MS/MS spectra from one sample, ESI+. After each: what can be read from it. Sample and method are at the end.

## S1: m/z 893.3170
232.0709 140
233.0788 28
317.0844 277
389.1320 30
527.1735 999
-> No confident match or formula. RT = 1.8 min

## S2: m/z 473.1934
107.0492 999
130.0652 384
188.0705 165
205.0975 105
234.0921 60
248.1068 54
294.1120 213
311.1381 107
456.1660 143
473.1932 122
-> Ion C24H29N2O8+, likely [M+H]+ of C24H28N2O8; structure open. RT = 1.8 min.
Fragment ions: 107.0492 C7H7O+ | 130.0652 C9H8N+ | 188.0705 C11H10NO2+ | 205.0975 C11H13N2O2+ | 234.0921 C16H12NO+ | 248.1068 C17H14NO+ | 294.1120 C18H16NO3+ | 456.1660 C24H26NO8+ | 473.1932 C24H29N2O8+ (precursor)

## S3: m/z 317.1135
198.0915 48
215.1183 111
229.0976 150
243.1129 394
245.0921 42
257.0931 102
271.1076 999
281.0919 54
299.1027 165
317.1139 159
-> Ion formula C16H17N2O5+; adduct and structure open. RT = 1.9 min.
Fragment ions: 198.0915 C13H12NO+ | 215.1183 C13H15N2O+ | 229.0976 C13H13N2O2+ | 243.1129 C14H15N2O2+ | 245.0921 C13H13N2O3+ | 257.0931 C14H13N2O3+ | 271.1076 C15H15N2O3+ | 281.0919 C16H13N2O3+ | 299.1027 C16H15N2O4+ | 317.1139 C16H17N2O5+ (precursor)

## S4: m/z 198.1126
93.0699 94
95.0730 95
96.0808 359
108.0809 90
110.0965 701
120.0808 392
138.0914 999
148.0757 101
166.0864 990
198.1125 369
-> Ion C10H16NO3+, likely [M+H]+ of C10H15NO3; structure open. RT = 2.0 min.
Fragment ions: 93.0699 C7H9+ | 96.0808 C6H10N+ | 108.0809 C7H10N+ | 110.0965 C7H12N+ | 120.0808 C8H10N+ | 138.0914 C8H12NO+ | 148.0757 C9H10NO+ | 166.0864 C9H12NO2+ | 198.1125 C10H16NO3+ (precursor)

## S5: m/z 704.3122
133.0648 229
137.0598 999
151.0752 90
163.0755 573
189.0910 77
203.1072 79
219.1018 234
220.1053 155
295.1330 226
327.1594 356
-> Ion C32H50NO16+, likely [M+NH4]+ of C32H46O16; structure open. RT = 2.0 min.
Chance of each structure for C32H46O16 [M+NH4]+: 30% Secoisolariciresinol diglucoside, COc1cc(CC(COC2OC(CO)C(O)C(O)C2O)C(COC2OC(CO)C(O)C(O)C2O)Cc2ccc(O)c(OC)c2)ccc1O | 5% COc1cc(CC(C)(OC2OC(CO)C(O)C(O)C2O)C(C)(Cc2ccc(O)c(OC)c2)OC2OC(CO)C(O)C(O)C2O)ccc1O | 65% none of these
Fragment ions: 133.0648 C9H9O+ | 137.0598 C8H9O2+ | 151.0752 C9H11O2+ | 163.0755 C10H11O2+ | 189.0910 C12H13O2+ | 203.1072 C13H15O2+ | 219.1018 C13H15O3+ | 295.1330 C19H19O3+ | 327.1594 C20H23O4+

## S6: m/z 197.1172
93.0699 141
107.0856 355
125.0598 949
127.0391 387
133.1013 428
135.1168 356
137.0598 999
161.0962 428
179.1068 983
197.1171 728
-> Ion formula C11H17O3+; adduct and structure open. RT = 2.0 min.
Fragment ions: 93.0699 C7H9+ | 107.0856 C8H11+ | 125.0598 C7H9O2+ | 127.0391 C6H7O3+ | 133.1013 C10H13+ | 135.1168 C10H15+ | 137.0598 C8H9O2+ | 161.0962 C11H13O+ | 179.1068 C11H15O2+ | 197.1171 C11H17O3+ (precursor)

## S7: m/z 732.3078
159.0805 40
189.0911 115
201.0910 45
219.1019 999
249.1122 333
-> Ion C33H50NO17+, likely [M+NH4]+ of C33H46O17; structure open. Likely class: Lignan glycosides. RT = 2.1 min.
Fragment ions: 159.0805 C11H11O+ | 189.0911 C12H13O2+ | 201.0910 C13H13O2+ | 219.1019 C13H15O3+ | 249.1122 C14H17O4+

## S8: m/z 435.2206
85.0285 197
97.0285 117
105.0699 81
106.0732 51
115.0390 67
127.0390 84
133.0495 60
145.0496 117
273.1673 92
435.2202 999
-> Ion C18H36NaO10+, likely [M+Na]+ of C18H36O10; structure open. Another ion of the same compound would help confirm this. RT = 2.1 min.
Fragment ions: 85.0285 C4H5O2+ | 97.0285 C5H5O2+ | 105.0699 C8H9+ | 115.0390 C5H7O3+ | 127.0390 C6H7O3+ | 133.0495 C5H9O4+ | 145.0496 C6H9O4+ | 273.1673 C12H26NaO5+ | 435.2202 C18H36NaO10+ (precursor)

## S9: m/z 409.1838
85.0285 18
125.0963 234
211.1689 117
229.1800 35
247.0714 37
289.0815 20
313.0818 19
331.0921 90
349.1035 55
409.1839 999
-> Ion C19H30NaO8+, likely [M+Na]+ of C19H30O8; structure open. Another ion of the same compound would help confirm this. RT = 2.1 min.
Fragment ions: 85.0285 C4H5O2+ | 125.0963 C8H13O+ | 211.1689 C13H23O2+ | 229.1800 C13H25O3+ | 409.1839 C19H30NaO8+ (precursor)

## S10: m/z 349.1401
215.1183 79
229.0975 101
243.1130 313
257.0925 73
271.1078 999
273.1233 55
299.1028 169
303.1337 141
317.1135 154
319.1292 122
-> Ion C17H21N2O6+, likely [M+H]+ of C17H20N2O6; structure open. RT = 2.2 min.
Fragment ions: 215.1183 C13H15N2O+ | 229.0975 C13H13N2O2+ | 243.1130 C14H15N2O2+ | 257.0925 C14H13N2O3+ | 271.1078 C15H15N2O3+ | 273.1233 C15H17N2O3+ | 299.1028 C16H15N2O4+ | 303.1337 C16H19N2O4+ | 317.1135 C16H17N2O5+ | 319.1292 C16H19N2O5+

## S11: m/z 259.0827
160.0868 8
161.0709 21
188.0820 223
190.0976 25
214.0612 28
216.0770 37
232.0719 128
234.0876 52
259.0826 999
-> Ion C12H11N4O3+, likely [M+H]+ of C12H10N4O3; structure open. Likely class: Pteridines and derivatives. RT = 2.2 min.
Chance of each structure for C12H10N4O3 [M+H]+: 9% 8-methoxy-7-methyl-1H-benzo[g]pteridine-2,4-dione, COc1cc2nc3[nH]c(=O)[nH]c(=O)c3nc2cc1C | 7% 11-hydroxylumichrome, Cc1cc2nc3[nH]c(=O)[nH]c(=O)c3nc2cc1CO | 84% none of these
Fragment ions: 161.0709 C9H9N2O+ | 188.0820 C10H10N3O+ | 214.0612 C11H8N3O2+ | 216.0770 C11H10N3O2+ | 232.0719 C11H10N3O3+ | 259.0826 C12H11N4O3+ (precursor)

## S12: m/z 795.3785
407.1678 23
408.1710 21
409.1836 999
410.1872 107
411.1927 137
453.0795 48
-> No confident match or formula. RT = 2.3 min

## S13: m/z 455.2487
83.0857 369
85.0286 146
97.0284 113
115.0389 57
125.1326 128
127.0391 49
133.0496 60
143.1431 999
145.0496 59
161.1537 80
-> Ion formula C20H39O11+; adduct and structure open. Likely class: Fatty Acyls. RT = 2.3 min.
Fragment ions: 83.0857 C6H11+ | 85.0286 C4H5O2+ | 97.0284 C5H5O2+ | 115.0389 C5H7O3+ | 125.1326 C9H17+ | 127.0391 C6H7O3+ | 133.0496 C5H9O4+ | 143.1431 C9H19O+ | 145.0496 C6H9O4+ | 161.1537 C9H21O2+

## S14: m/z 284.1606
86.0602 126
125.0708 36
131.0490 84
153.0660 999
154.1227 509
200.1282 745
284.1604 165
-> Formula only (level 4): C13H21N3O4, [M+H]+. RT = 2.4 min.
Fragment ions: 86.0602 C4H8NO+ | 131.0490 C9H7O+ | 153.0660 C7H9N2O2+ | 154.1227 C9H16NO+ | 200.1282 C10H18NO3+ | 284.1604 C13H22N3O4+ (precursor)

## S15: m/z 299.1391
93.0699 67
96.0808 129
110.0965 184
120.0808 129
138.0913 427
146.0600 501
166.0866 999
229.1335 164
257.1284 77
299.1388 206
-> Ion formula C17H19N2O3+; adduct and structure open. RT = 2.4 min.
Fragment ions: 93.0699 C7H9+ | 96.0808 C6H10N+ | 110.0965 C7H12N+ | 120.0808 C8H10N+ | 138.0913 C8H12NO+ | 146.0600 C9H8NO+ | 166.0866 C9H12NO2+ | 229.1335 C14H17N2O+ | 257.1284 C15H17N2O2+ | 299.1388 C17H19N2O3+ (precursor)

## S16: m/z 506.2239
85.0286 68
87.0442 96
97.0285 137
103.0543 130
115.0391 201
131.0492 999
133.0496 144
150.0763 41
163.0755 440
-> Ion C22H36NO12+, likely [M+NH4]+ of C22H32O12; structure open. RT = 2.4 min.
Chance of each structure for C22H32O12 [M+NH4]+: 19% COc1cc(C=CCO)ccc1OC1OC(COC2OC(C)C(O)C(O)C2O)C(O)C(O)C1O | 81% none of these
Fragment ions: 85.0286 C4H5O2+ | 87.0442 C4H7O2+ | 97.0285 C5H5O2+ | 103.0543 C8H7+ | 115.0391 C5H7O3+ | 131.0492 C9H7O+ | 133.0496 C5H9O4+ | 150.0763 C5H12NO4+ | 163.0755 C10H11O2+

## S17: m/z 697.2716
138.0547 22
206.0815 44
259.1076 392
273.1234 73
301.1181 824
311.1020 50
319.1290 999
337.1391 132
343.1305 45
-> No confident match or formula. RT = 2.4 min

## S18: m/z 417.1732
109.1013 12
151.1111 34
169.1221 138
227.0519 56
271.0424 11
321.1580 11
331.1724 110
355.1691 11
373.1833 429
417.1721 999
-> Ion C17H30NaO10+, likely [M+Na]+ of C17H30O10; structure open. Likely class: Fatty Acyls. RT = 2.5 min.
Fragment ions: 151.1111 C10H15O+ | 169.1221 C10H17O2+ | 227.0519 C8H12NaO6+ | 331.1724 C14H28NaO7+ | 373.1833 C16H30NaO8+ | 417.1721 C17H30NaO10+ (precursor)

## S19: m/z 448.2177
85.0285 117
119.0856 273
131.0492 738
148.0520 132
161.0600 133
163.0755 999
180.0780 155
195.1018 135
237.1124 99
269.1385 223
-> Ion C20H34NO10+, likely [M+NH4]+ of C20H30O10; structure open. RT = 2.5 min.
Chance of each structure for C20H30O10 [M+NH4]+: 14% COCC=Cc1ccc(OC(CO)COC2OC(CO)C(O)C(O)C2O)c(OC)c1 | 86% none of these
Fragment ions: 85.0285 C4H5O2+ | 119.0856 C9H11+ | 131.0492 C9H7O+ | 148.0520 C9H8O2+• | 161.0600 C10H9O2+ | 163.0755 C10H11O2+ | 180.0780 C10H12O3+• | 195.1018 C11H15O3+ | 237.1124 C13H17O4+ | 269.1385 C14H21O5+

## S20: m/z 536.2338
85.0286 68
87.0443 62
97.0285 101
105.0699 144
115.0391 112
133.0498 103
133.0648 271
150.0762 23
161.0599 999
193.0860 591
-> Ion C23H38NO13+, likely [M+NH4]+ of C23H34O13; structure open. Likely class: Organooxygen compounds. RT = 2.5 min.
Chance of each structure for C23H34O13 [M+NH4]+: 5% COc1cc(C=CCO)cc(OC)c1OC1OC(COC2OC(C)C(O)C(O)C2O)C(O)C(O)C1O | 5% COc1cc(C=CCOC2OC(CO)C(O)C(O)C2O)cc(OC)c1OC1OC(C)C(O)C(O)C1O (in silico) | 3% COc1cc(C=CCOC2OC(C)C(O)C(O)C2O)cc(OC)c1OC1OC(CO)C(O)C(O)C1O (in silico) | 87% none of these
Fragment ions: 85.0286 C4H5O2+ | 87.0443 C4H7O2+ | 97.0285 C5H5O2+ | 105.0699 C8H9+ | 115.0391 C5H7O3+ | 133.0498 C5H9O4+ | 133.0648 C9H9O+ | 161.0599 C10H9O2+ | 193.0860 C11H13O3+

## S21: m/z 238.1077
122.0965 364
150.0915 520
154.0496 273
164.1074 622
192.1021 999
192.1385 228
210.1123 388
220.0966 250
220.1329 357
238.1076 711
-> Ion C12H16NO4+, likely [M+H]+ of C12H15NO4; structure open. RT = 2.6 min.
Fragment ions: 122.0965 C8H12N+ | 150.0915 C9H12NO+ | 154.0496 C7H8NO3+ | 164.1074 C10H14NO+ | 192.1021 C11H14NO2+ | 210.1123 C11H16NO3+ | 220.0966 C12H14NO3+ | 238.1076 C12H16NO4+ (precursor)

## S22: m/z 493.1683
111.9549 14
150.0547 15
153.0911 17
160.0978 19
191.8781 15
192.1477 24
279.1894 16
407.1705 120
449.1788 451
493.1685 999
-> Ion formula C22H30NaO11+; adduct and structure open. RT = 2.6 min.
Fragment ions: 407.1705 C21H27O8+ | 449.1788 C21H30NaO9+ | 493.1685 C22H30NaO11+ (precursor)

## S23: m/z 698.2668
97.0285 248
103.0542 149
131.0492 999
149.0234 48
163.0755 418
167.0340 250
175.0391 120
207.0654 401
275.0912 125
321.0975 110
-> Ion C32H44NO16+, likely [M+NH4]+ of C32H40O16; structure open. RT = 2.7 min.
Fragment ions: 97.0285 C5H5O2+ | 103.0542 C8H7+ | 131.0492 C9H7O+ | 149.0234 C8H5O3+ | 163.0755 C10H11O2+ | 167.0340 C8H7O4+ | 175.0391 C10H7O3+ | 207.0654 C11H11O4+ | 275.0912 C15H15O5+ | 321.0975 C16H17O7+

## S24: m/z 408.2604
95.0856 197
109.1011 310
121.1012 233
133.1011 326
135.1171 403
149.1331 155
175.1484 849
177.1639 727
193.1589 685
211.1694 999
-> Ion C19H38NO8+, likely [M+NH4]+ of C19H34O8; structure open. RT = 2.8 min.
Fragment ions: 95.0856 C7H11+ | 109.1011 C8H13+ | 121.1012 C9H13+ | 133.1011 C10H13+ | 135.1171 C10H15+ | 149.1331 C11H17+ | 175.1484 C13H19+ | 177.1639 C13H21+ | 193.1589 C13H21O+ | 211.1694 C13H23O2+

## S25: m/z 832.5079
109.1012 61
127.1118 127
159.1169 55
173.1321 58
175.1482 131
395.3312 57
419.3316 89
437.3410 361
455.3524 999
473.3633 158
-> Ion C42H74NO15+, likely [M+NH4]+ of C42H70O15; structure open. RT = 2.8 min.
Fragment ions: 109.1012 C8H13+ | 127.1118 C8H15O+ | 159.1169 C12H15+ | 173.1321 C13H17+ | 175.1482 C13H19+ | 395.3312 C28H43O+ | 419.3316 C30H43O+ | 437.3410 C30H45O2+ | 455.3524 C30H47O3+ | 473.3633 C30H49O4+

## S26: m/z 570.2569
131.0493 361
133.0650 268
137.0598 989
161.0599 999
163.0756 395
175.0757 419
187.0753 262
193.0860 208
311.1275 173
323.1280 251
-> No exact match. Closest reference: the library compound, COc1ccc(C(OC2OC(CO)C(O)C(O)C2O)C(CO)Oc2ccc(C=CCO)cc2OC)cc1O ([M+NH4]+ 556.2389), shifted by +14.0157 (+CH2). 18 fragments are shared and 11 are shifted. Likely C27H36O12, observed as [M+NH4]+. The formula is firmer than the structure. RT = 2.8 min.
Fragment ions: 131.0493 C9H7O+ | 133.0650 C9H9O+ | 137.0598 C8H9O2+ | 161.0599 C10H9O2+ | 163.0756 C10H11O2+ | 175.0757 C11H11O2+ | 187.0753 C12H11O2+ | 193.0860 C11H13O3+ | 311.1275 C19H19O4+

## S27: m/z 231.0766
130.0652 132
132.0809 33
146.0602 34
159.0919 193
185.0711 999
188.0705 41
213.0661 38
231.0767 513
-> Ion formula C12H11N2O3+; adduct and structure open. RT = 2.9 min.
Fragment ions: 130.0652 C9H8N+ | 159.0919 C10H11N2+ | 185.0711 C11H9N2O+ | 188.0705 C11H10NO2+ | 231.0767 C12H11N2O3+ (precursor)

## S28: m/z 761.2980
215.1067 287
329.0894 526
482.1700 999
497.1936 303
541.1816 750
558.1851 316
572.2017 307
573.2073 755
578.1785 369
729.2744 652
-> No annotation. RT = 2.9 min

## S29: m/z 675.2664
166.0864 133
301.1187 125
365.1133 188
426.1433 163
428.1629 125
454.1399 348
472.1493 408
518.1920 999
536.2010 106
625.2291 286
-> Ion C35H39N4O10+, likely [M+H]+ of C35H38N4O10; structure open. RT = 3.2 min.
Fragment ions: 166.0864 C9H12NO2+ | 301.1187 C16H17N2O4+ | 365.1133 C20H17N2O5+ | 426.1433 C22H22N2O7+• | 428.1629 C27H24O5+• | 454.1399 C26H20N3O5+ | 472.1493 C26H22N3O6+ | 518.1920 C28H28N3O7+ | 625.2291 C34H33N4O8+

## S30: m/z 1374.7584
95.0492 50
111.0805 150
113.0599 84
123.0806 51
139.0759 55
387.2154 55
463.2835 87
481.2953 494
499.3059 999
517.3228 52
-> Ion C72H112NO24+, likely [2M+NH4]+ of C36H54O12; structure open. Another ion of the same compound would help confirm this. RT = 3.2 min.
Fragment ions: 95.0492 C6H7O+ | 111.0805 C7H11O+ | 113.0599 C6H9O2+ | 123.0806 C8H11O+ | 139.0759 C8H11O2+ | 463.2835 C30H39O4+ | 481.2953 C30H41O5+ | 499.3059 C30H43O6+ | 517.3228 C23H49O12+

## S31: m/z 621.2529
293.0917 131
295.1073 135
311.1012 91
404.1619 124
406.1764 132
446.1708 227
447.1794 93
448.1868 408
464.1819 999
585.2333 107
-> C31H32F3N8O3+ fits the precursor and fragments; [M+H]+ of C31H31F3N8O3. Structure not assigned. RT = 3.2 min.
Fragment ions: 406.1764 C24H20N7+ | 446.1708 C26H21F3N4+• | 447.1794 C26H22F3N4+ | 448.1868 C26H23F3N4+• | 585.2333 C31H28F3N8O+

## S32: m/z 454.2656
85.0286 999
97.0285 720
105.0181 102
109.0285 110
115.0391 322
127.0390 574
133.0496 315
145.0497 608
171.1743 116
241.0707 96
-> Ion C20H40NO10+, likely [M+NH4]+ of C20H36O10; structure open. RT = 3.3 min.
Fragment ions: 85.0286 C4H5O2+ | 97.0285 C5H5O2+ | 105.0181 C3H5O4+ | 109.0285 C6H5O2+ | 115.0391 C5H7O3+ | 127.0390 C6H7O3+ | 133.0496 C5H9O4+ | 145.0497 C6H9O4+ | 171.1743 C11H23O+ | 241.0707 C11H13O6+

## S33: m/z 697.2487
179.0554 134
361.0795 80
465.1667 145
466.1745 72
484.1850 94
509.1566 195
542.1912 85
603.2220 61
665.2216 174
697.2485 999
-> Ion C35H38N4NaO10+, likely [M+Na]+ of C35H38N4O10; structure open. Likely class: Tetrapyrroles and derivatives. RT = 3.4 min.
Fragment ions: 179.0554 C6H11O6+ | 361.0795 C18H14N2NaO5+ | 466.1745 C26H25N3NaO4+ | 484.1850 C26H27N3NaO5+ | 665.2216 C34H34N4NaO9+ | 697.2485 C35H38N4NaO10+ (precursor)

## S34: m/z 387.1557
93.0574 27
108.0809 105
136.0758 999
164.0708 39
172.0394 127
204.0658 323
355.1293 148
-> Level 4: C20H23N2O6+. RT = 3.4 min.
Fragment ions: 108.0809 C7H10N+ | 136.0758 C8H10NO+ | 172.0394 C10H6NO2+ | 204.0658 C11H10NO3+ | 355.1293 C19H19N2O5+

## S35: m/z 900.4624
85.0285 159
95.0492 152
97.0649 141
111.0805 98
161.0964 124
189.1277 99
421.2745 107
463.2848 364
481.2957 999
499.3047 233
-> Ion C44H70NO18+, likely [M+NH4]+ of C44H66O18; structure open. RT = 3.6 min.
Chance of each structure for C44H66O18 [M+NH4]+: 6% CC(=O)OC(C)(C)C=CC(=O)C(C)(O)C1C(O)CC2(C)C3CC=C4C(CC(OC5OC(CO)C(O)C(O)C5OC5OC(CO)C(O)C(O)C5O)C(=O)C4(C)C)C3(C)C(=O)CC12C (in silico) | 4% CC(=O)OC(C)(C)C=CC(=O)C(C)(O)C1C(O)CC2(C)C3CC=C4C(CC(OC5OC(CO)C(OC6OC(CO)C(O)C(O)C6O)C(O)C5O)C(=O)C4(C)C)C3(C)C(=O)CC12C (in silico) | 90% none of these
Fragment ions: 85.0285 C4H5O2+ | 95.0492 C6H7O+ | 97.0649 C6H9O+ | 111.0805 C7H11O+ | 161.0964 C11H13O+ | 189.1277 C13H17O+ | 421.2745 C28H37O3+ | 463.2848 C30H39O4+ | 481.2957 C30H41O5+ | 499.3047 C30H43O6+

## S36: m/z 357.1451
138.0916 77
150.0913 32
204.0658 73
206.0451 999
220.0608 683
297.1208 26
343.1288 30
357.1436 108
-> Ion formula C19H21N2O5+; adduct and structure open. RT = 3.6 min.
Fragment ions: 138.0916 C8H12NO+ | 204.0658 C11H10NO3+ | 206.0451 C10H8NO4+ | 220.0608 C11H10NO4+ | 357.1436 C19H21N2O5+ (precursor)

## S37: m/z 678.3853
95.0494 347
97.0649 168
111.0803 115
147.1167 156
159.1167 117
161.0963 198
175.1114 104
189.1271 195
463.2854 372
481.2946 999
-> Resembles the [M+NH4]+ spectrum of arvenin III (CC(C)(O)C=CC(=O)C(C)(O)C1C(O)CC2(C)C3CC=C4C(CC(OC5OC(CO)C(O)C(O)C5O)C(=O)C4(C)C)C3(C)C(=O)CC12C, m/z 696.3954); the precursor differs by -H2O. 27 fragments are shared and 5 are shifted. That gives C36H56NO11+. The link is tentative. RT = 3.7 min.
Fragment ions: 95.0494 C6H7O+ | 97.0649 C6H9O+ | 111.0803 C7H11O+ | 147.1167 C11H15+ | 159.1167 C12H15+ | 161.0963 C11H13O+ | 175.1114 C12H15O+ | 189.1271 C13H17O+ | 481.2946 C30H41O5+

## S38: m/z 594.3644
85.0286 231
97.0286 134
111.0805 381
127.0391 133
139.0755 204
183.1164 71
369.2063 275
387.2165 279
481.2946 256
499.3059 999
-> Ion C32H52NO9+, likely [M+NH4]+ of C32H48O9; structure open. RT = 3.7 min.
Chance of each structure for C32H48O9 [M+NH4]+: 34% CC(=O)OC(C)(C)C=CC(=O)C(C)(O)C1C(O)CC2(C)C3C(O)C=C4C(CC(O)C(O)C4(C)C)C3(C)C(=O)CC12C | 5% CC(=O)OC1C(C(C)(O)C(=O)C=CC(C)(C)O)C2(C)CC(=O)C3(C)C4CC(O)C(O)C(C)(C)C4=CCC3C2(C)C1O | 4% CC(=O)OC(C)(C)C=CC(=O)C(C)(O)C1C(O)CC2(C)C3CC=C(C(C)C)C(CC(=O)CO)C3(CO)C(=O)CC12C | 4% CC(=O)OC1C(O)C(C(C)(O)C(=O)C=CC(C)(C)O)C2(C)CC(=O)C3(C)C4CC(O)C(O)C(C)(C)C4=CCC3C12C | 53% none of these
Fragment ions: 85.0286 C4H5O2+ | 97.0286 C5H5O2+ | 111.0805 C7H11O+ | 127.0391 C6H7O3+ | 139.0755 C8H11O2+ | 183.1164 C14H15+ | 387.2165 C23H31O5+ | 481.2946 C30H41O5+ | 499.3059 C30H43O6+

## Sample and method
Organism: Cucumis melo
MS platform: Q Exactive
Material: leaf 5
Treatment: Bacillus FZB42
Title: bacterized plants
Accession: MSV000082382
